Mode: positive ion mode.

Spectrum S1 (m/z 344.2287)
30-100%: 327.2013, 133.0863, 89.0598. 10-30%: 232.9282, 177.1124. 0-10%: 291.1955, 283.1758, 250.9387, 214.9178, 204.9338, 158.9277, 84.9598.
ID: heptaethylene glycol, OCCOCCOCCOCCOCCOCCOCCO or a close isomer (C14H30O8, [M+NH4]+). Estimated probability 0.94.
Ranked candidates for C14H30O8 [M+NH4]+: heptaethylene glycol, OCCOCCOCCOCCOCCOCCOCCO (46%) | none of these (54%)
Peaks: m/z 327.2013 C14H31O8+ (loss of NH3) | m/z 283.1758 C12H27O7+ (loss of C2H7NO) | m/z 177.1124 C8H17O4+ (loss of C6H17NO4) | m/z 133.0863 C6H13O3+ | m/z 89.0598 C4H9O2+

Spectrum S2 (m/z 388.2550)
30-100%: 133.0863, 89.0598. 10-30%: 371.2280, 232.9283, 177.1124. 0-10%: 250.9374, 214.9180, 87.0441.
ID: Octaethylene glycol, OCCOCCOCCOCCOCCOCCOCCOCCO or a close isomer (C16H34O9, [M+NH4]+). Estimated probability 0.92.
Ranked candidates for C16H34O9 [M+NH4]+: Octaethylene glycol, OCCOCCOCCOCCOCCOCCOCCOCCO (45%) | none of these (55%)
Peaks: m/z 371.2280 C16H35O9+ (loss of NH3) | m/z 177.1124 C8H17O4+ | m/z 133.0863 C6H13O3+ | m/z 89.0598 C4H9O2+ | m/z 87.0441 C4H7O2+

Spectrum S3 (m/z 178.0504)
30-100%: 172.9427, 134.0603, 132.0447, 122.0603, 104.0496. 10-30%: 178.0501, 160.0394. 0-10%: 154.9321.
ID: C9H8NO3+; most likely C9H7NO3 as [M+H]+. No structure assigned. Estimated probability 0.92.
Peaks: m/z 178.0501 C9H8NO3+ (precursor) | m/z 160.0394 C9H6NO2+ (loss of H2O) | m/z 134.0603 C8H8NO+ (loss of CO2) | m/z 132.0447 C8H6NO+ (loss of CH2O2) | m/z 122.0603 C7H8NO+ (loss of C2O2) | m/z 104.0496 C7H6N+ (loss of C2H2O3)

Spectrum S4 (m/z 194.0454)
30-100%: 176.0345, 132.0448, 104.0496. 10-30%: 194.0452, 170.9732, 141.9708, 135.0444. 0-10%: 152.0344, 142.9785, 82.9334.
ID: The ion is C9H8NO4+. Estimated probability 0.91.
Peaks: m/z 194.0452 C9H8NO4+ (precursor) | m/z 176.0345 C9H6NO3+ (loss of H2O) | m/z 152.0344 C7H6NO3+ (loss of C2H2O) | m/z 135.0444 C8H7O2+ (loss of CHNO2) | m/z 132.0448 C8H6NO+ (loss of CH2O3) | m/z 104.0496 C7H6N+ (loss of C2H2O4)

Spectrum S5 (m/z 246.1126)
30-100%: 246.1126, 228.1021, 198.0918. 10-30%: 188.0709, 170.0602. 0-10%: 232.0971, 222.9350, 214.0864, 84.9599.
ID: The ion is C14H16NO3+. Estimated probability 1.00.
Peaks: m/z 246.1126 C14H16NO3+ (precursor) | m/z 232.0971 C13H14NO3+ (loss of CH2) | m/z 228.1021 C14H14NO2+ (loss of H2O) | m/z 214.0864 C13H12NO2+ (loss of CH4O) | m/z 198.0918 C13H12NO+ (loss of CH4O2) | m/z 188.0709 C11H10NO2+ (loss of C3H6O) | m/z 170.0602 C11H8NO+ (loss of C3H8O2)

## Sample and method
Mass spectrometer: Q Exactive
Preparation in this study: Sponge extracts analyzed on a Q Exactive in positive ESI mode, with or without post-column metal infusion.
Run type: pooled QC
Method: positive mode, V/Ca/Mg infusion
Dataset: 06102022 QE pos-mode
Repository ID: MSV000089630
